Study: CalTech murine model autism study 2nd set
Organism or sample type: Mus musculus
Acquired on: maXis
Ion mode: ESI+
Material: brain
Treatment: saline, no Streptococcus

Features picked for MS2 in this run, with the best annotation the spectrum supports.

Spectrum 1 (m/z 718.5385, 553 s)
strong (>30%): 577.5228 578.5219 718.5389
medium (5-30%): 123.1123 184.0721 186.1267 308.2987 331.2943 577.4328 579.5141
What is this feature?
Composition C39H77NO8P+; not identified further. Likely class: Glycerophospholipids. Estimated probability 1.00.
Peak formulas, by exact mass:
718.5389 = C39H77NO8P+ (precursor)
579.5141 = C33H72O5P+ (loss of C6H5NO3)
577.5228 = C37H69O4+ (loss of C2H8NO4P)

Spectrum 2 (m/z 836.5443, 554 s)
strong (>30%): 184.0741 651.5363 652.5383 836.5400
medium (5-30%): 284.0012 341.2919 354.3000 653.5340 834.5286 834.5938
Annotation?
[M+H]+ of PS 40:6, C46H78NO10P (rule-based lipid annotation).
Peak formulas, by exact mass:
836.5400 = C46H79NO10P+ (precursor)
653.5340 = C39H73O7+ (loss of C7H6NO3P)
354.3000 = C21H40NO3+

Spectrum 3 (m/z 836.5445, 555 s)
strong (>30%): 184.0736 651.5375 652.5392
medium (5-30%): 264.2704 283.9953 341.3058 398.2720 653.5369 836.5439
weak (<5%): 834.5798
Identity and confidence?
Lipid: PS 40:6 (C46H78NO10P, [M+H]+).
Peak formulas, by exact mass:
836.5439 = C46H79NO10P+ (precursor)
653.5369 = C39H73O7+ (loss of C7H6NO3P)
398.2720 = C25H36NO3+
341.3058 = C21H41O3+
283.9953 = C10H7NO7P+
264.2704 = C18H34N+

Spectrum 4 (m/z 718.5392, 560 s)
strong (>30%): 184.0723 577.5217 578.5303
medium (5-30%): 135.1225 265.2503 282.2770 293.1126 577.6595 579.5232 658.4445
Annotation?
Composition C39H77NO8P+; not identified further. Likely class: Glycerophospholipids. Estimated probability 1.00.
Peak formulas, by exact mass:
578.5303 = C33H73NO4P+ (loss of C6H4O4)
577.5217 = C37H69O4+ (loss of C2H8NO4P)
184.0723 = C9H12O4+•

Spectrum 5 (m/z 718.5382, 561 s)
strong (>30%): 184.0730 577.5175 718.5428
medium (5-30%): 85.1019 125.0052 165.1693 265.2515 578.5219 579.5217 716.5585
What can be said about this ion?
Composition C39H77NO8P+; not identified further. Likely class: Glycerophospholipids. Estimated probability 1.00.
Peak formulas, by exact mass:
718.5428 = C39H77NO8P+ (precursor)
577.5175 = C37H69O4+ (loss of C2H8NO4P)
265.2515 = C18H33O+
184.0730 = C5H15NO4P+
85.1019 = C6H13+

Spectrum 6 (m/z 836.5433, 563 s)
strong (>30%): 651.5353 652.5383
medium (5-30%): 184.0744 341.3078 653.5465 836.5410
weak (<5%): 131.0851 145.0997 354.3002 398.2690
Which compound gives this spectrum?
[M+H]+ of PS 40:6, C46H78NO10P (rule-based lipid annotation).

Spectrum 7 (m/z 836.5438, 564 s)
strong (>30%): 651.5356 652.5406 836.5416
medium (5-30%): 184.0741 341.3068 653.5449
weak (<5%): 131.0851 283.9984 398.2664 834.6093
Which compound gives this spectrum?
phosphatidylserine; PS 40:6; C46H78NO10P; [M+H]+. Only the total of carbons and double bonds is known.
Peak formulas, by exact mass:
836.5416 = C46H79NO10P+ (precursor)
398.2664 = C18H41NO6P+
341.3068 = C21H41O3+
131.0851 = C10H11+

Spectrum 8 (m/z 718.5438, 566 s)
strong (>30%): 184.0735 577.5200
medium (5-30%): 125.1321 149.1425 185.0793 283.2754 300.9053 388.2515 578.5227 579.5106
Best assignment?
Composition C39H77NO8P+; not identified further. Estimated probability 1.00.
Peak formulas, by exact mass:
579.5106 = C33H72O5P+ (loss of C6H5NO3)
577.5200 = C37H69O4+ (loss of C2H8NO4P)
184.0735 = C5H15NO4P+
125.1321 = C9H17+

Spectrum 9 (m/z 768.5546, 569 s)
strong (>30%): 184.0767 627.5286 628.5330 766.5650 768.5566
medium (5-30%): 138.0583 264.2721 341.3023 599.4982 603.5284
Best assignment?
Composition C43H79NO8P+; not identified further. Likely class: Glycerophospholipids. Estimated probability 0.99.
Peak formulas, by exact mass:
768.5566 = C43H79NO8P+ (precursor)
184.0767 = C12H10NO+

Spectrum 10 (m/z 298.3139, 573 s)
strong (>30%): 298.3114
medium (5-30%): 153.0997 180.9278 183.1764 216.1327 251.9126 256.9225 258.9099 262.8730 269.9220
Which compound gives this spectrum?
Unknown.

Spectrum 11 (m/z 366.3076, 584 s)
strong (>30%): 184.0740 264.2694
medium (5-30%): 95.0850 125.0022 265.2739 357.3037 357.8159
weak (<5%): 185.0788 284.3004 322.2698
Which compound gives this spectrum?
No annotation.

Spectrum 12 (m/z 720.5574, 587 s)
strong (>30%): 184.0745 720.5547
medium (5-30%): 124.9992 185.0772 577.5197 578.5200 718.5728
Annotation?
Level 3: PC 31:0 | C39H78NO8P | [M+H]+. Only the total of carbons and double bonds is known.
Peak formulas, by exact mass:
720.5547 = C39H79NO8P+ (precursor)
577.5197 = C37H69O4+ (loss of C2H10NO4P)
184.0745 = C5H15NO4P+
124.9992 = C2H6O4P+

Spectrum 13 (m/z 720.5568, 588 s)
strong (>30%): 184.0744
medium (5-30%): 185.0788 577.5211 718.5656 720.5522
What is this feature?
Fragments are those of a phosphatidylcholine. Mass fits PC 31:0, C39H78NO8P, as [M+H]+.
Peak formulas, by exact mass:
720.5522 = C39H79NO8P+ (precursor)
577.5211 = C37H69O4+ (loss of C2H10NO4P)
184.0744 = C5H15NO4P+

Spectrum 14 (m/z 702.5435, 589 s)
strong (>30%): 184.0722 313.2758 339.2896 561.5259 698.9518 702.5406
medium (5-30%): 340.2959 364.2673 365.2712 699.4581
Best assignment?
Composition C39H77NO7P+; not identified further. Estimated probability 0.98.
Peak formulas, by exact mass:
702.5406 = C39H77NO7P+ (precursor)
561.5259 = C37H69O3+ (loss of C2H8NO4P)
365.2712 = C22H37O4+
339.2896 = C21H39O3+
313.2758 = C19H37O3+

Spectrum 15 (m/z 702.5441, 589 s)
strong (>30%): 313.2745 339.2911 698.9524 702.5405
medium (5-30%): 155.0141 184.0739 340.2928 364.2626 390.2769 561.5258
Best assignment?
Composition C39H77NO7P+; not identified further. Likely class: Glycerophospholipids. Estimated probability 0.99.
Peak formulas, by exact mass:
702.5405 = C39H77NO7P+ (precursor)
561.5258 = C37H69O3+ (loss of C2H8NO4P)
390.2769 = C20H41NO4P+
339.2911 = C21H39O3+
313.2745 = C19H37O3+
184.0739 = C5H15NO4P+

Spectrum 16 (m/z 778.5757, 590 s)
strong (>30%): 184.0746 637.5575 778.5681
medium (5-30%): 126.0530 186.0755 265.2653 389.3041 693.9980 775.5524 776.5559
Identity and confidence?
Tentative composition C45H81NO7P+. Likely class: Glycerophospholipids. Estimated probability 0.82.
Peak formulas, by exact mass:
778.5681 = C45H81NO7P+ (precursor)
637.5575 = C43H73O3+ (loss of C2H8NO4P)
389.3041 = C25H41O3+
186.0755 = C8H12NO4+
184.0746 = C5H15NO4P+

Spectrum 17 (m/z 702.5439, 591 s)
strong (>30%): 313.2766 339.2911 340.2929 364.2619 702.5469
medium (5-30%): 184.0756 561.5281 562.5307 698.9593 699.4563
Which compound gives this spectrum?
Composition C39H77NO7P+; not identified further. Likely class: Glycerophospholipids. Estimated probability 0.99.
Peak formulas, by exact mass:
702.5469 = C39H77NO7P+ (precursor)
562.5307 = C33H73NO3P+ (loss of C6H4O4)
561.5281 = C37H69O3+ (loss of C2H8NO4P)
364.2619 = C18H39NO4P+
339.2911 = C21H39O3+
313.2766 = C22H35N+•
184.0756 = C12H10NO+

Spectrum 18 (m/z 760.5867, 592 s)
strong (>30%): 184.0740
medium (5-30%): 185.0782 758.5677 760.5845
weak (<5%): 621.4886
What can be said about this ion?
phosphatidylcholine; PC 34:1; C42H82NO8P; [M+H]+.
Peak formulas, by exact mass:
760.5845 = C42H83NO8P+ (precursor)
184.0740 = C5H15NO4P+

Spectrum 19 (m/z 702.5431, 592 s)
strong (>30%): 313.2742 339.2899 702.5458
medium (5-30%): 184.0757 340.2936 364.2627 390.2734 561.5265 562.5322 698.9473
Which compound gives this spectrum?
Composition C39H77NO7P+; not identified further. Likely class: Glycerophospholipids. Estimated probability 0.98.
Peak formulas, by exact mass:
702.5458 = C39H77NO7P+ (precursor)
562.5322 = C33H73NO3P+ (loss of C6H4O4)
561.5265 = C37H69O3+ (loss of C2H8NO4P)
339.2899 = C21H39O3+
313.2742 = C19H37O3+
184.0757 = C12H10NO+

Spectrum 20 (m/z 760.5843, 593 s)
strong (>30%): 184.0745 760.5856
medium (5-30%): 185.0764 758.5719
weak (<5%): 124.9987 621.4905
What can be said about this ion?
PC 34:1, C42H82NO8P, [M+H]+; phosphatidylcholine by its class-specific fragments.
Peak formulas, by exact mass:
760.5856 = C42H83NO8P+ (precursor)
184.0745 = C5H15NO4P+

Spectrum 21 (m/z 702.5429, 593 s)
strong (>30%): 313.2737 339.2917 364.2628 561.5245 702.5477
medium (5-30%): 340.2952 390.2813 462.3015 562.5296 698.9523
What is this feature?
Composition C39H77NO7P+; not identified further. Likely class: Glycerophospholipids. Estimated probability 0.98.
Peak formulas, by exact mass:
702.5477 = C39H77NO7P+ (precursor)
561.5245 = C37H69O3+ (loss of C2H8NO4P)
462.3015 = C23H45NO6P+
339.2917 = C21H39O3+
313.2737 = C19H37O3+

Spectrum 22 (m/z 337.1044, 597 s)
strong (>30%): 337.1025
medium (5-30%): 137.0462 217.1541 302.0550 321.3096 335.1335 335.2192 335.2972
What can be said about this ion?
Unassigned.

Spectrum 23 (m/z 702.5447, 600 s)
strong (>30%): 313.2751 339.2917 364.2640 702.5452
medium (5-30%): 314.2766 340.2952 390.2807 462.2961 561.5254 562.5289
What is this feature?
Ion C39H77NO7P+, likely [M+H]+ of C39H76NO7P; structure open. Estimated probability 0.95.
Peak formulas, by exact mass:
702.5452 = C39H77NO7P+ (precursor)
561.5254 = C37H69O3+ (loss of C2H8NO4P)
462.2961 = C23H45NO6P+
339.2917 = C21H39O3+
313.2751 = C19H37O3+

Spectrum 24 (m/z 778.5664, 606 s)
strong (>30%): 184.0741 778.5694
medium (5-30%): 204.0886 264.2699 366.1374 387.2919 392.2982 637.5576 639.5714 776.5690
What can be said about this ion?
Unassigned.

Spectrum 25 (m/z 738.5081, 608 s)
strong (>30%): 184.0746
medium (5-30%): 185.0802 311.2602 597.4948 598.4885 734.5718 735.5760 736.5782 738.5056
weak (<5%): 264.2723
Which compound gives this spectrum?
Composition C41H73NO8P+; not identified further. Estimated probability 0.99.
Peak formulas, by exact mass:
738.5056 = C41H73NO8P+ (precursor)
311.2602 = C19H35O3+
184.0746 = C5H15NO4P+

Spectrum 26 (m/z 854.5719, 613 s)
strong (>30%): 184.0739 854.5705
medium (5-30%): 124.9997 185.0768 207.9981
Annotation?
PC 42:10, C50H80NO8P, [M+H]+; phosphatidylcholine by its class-specific fragments. Only the total of carbons and double bonds is known.
Peak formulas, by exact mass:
854.5705 = C50H81NO8P+ (precursor)
184.0739 = C5H15NO4P+
124.9997 = C2H6O4P+

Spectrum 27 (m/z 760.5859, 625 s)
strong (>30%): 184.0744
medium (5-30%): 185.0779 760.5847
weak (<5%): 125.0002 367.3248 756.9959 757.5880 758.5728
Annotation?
[M+H]+ of PC 34:1, C42H82NO8P (rule-based lipid annotation).
Peak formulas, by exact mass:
760.5847 = C42H83NO8P+ (precursor)
184.0744 = C5H15NO4P+
125.0002 = C2H6O4P+

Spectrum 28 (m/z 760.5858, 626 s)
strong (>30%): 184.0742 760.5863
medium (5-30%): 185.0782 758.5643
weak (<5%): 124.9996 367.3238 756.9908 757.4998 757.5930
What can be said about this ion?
Fragments are those of a phosphatidylcholine. Mass fits PC 34:1, C42H82NO8P, as [M+H]+.
Peak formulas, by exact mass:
760.5863 = C42H83NO8P+ (precursor)
184.0742 = C5H15NO4P+
124.9996 = C2H6O4P+

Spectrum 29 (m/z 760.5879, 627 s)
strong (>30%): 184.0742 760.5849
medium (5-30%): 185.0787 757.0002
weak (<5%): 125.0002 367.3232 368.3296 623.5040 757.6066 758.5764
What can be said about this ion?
PC 34:1, C42H82NO8P, [M+H]+; phosphatidylcholine by its class-specific fragments.
Peak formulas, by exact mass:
760.5849 = C42H83NO8P+ (precursor)
184.0742 = C5H15NO4P+

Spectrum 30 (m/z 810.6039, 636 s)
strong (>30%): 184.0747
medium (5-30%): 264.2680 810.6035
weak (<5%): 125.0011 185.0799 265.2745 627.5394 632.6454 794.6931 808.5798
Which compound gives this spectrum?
Lipid: PC 38:4 (C46H84NO8P, [M+H]+). Sum composition; the individual chains are not resolved.
Peak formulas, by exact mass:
810.6035 = C46H85NO8P+ (precursor)
264.2680 = C18H34N+
184.0747 = C5H15NO4P+

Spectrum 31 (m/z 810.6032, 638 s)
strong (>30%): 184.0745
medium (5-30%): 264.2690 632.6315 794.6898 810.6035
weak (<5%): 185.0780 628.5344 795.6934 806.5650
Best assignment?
Lipid: PC 38:4 (C46H84NO8P, [M+H]+). Only the total of carbons and double bonds is known.
Peak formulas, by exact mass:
810.6035 = C46H85NO8P+ (precursor)
632.6315 = C42H82NO2+ (loss of C4H3O6P)
264.2690 = C18H34N+
184.0745 = C5H15NO4P+

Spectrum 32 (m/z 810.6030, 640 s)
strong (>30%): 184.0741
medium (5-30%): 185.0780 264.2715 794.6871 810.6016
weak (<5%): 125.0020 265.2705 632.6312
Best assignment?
Lipid: PC 38:4 (C46H84NO8P, [M+H]+).
Peak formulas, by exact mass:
810.6016 = C46H85NO8P+ (precursor)
184.0741 = C5H15NO4P+

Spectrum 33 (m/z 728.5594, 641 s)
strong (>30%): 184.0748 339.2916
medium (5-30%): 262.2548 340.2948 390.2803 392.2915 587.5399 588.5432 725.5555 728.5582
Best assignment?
Composition C41H79NO7P+; not identified further. Likely class: Glycerophospholipids. Estimated probability 0.98.
Peak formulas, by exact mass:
728.5582 = C41H79NO7P+ (precursor)
587.5399 = C39H71O3+ (loss of C2H8NO4P)
392.2915 = C20H43NO4P+
390.2803 = C27H36NO+
339.2916 = C21H39O3+
262.2548 = C18H32N+
184.0748 = C5H15NO4P+

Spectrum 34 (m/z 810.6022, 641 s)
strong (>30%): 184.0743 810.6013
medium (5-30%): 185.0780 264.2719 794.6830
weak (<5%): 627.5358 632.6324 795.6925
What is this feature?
Level 3: PC 38:4 | C46H84NO8P | [M+H]+.
Peak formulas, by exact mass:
632.6324 = C42H82NO2+ (loss of C4H3O6P)
184.0743 = C5H15NO4P+

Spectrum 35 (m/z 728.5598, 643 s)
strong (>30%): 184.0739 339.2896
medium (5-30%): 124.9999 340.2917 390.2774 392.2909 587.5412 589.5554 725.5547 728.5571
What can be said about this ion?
Composition C41H79NO7P+; not identified further. Estimated probability 1.00.
Peak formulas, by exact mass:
728.5571 = C41H79NO7P+ (precursor)
589.5554 = C39H73O3+ (loss of C2H6NO4P)
587.5412 = C39H71O3+ (loss of C2H8NO4P)
392.2909 = C20H43NO4P+
390.2774 = C20H41NO4P+
339.2896 = C21H39O3+
184.0739 = C5H15NO4P+
124.9999 = C2H6O4P+

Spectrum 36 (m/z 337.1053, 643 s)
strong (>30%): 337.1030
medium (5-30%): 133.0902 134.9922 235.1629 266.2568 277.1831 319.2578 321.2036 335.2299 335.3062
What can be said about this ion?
Unknown.

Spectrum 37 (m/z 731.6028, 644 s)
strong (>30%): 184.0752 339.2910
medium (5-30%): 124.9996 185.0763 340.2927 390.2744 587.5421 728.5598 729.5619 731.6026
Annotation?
Composition C41H84N2O6P+; not identified further. Estimated probability 1.00.
Peak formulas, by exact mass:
731.6026 = C41H84N2O6P+ (precursor)
184.0752 = C12H10NO+
124.9996 = C2H6O4P+

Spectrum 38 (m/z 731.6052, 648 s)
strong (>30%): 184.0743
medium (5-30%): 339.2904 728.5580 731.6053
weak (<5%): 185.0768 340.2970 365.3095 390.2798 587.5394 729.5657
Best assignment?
[M+H]+ of SM 36:1;O2, C41H83N2O6P (rule-based lipid annotation).
Peak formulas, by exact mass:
731.6053 = C41H84N2O6P+ (precursor)
339.2904 = C21H39O3+
184.0743 = C5H15NO4P+
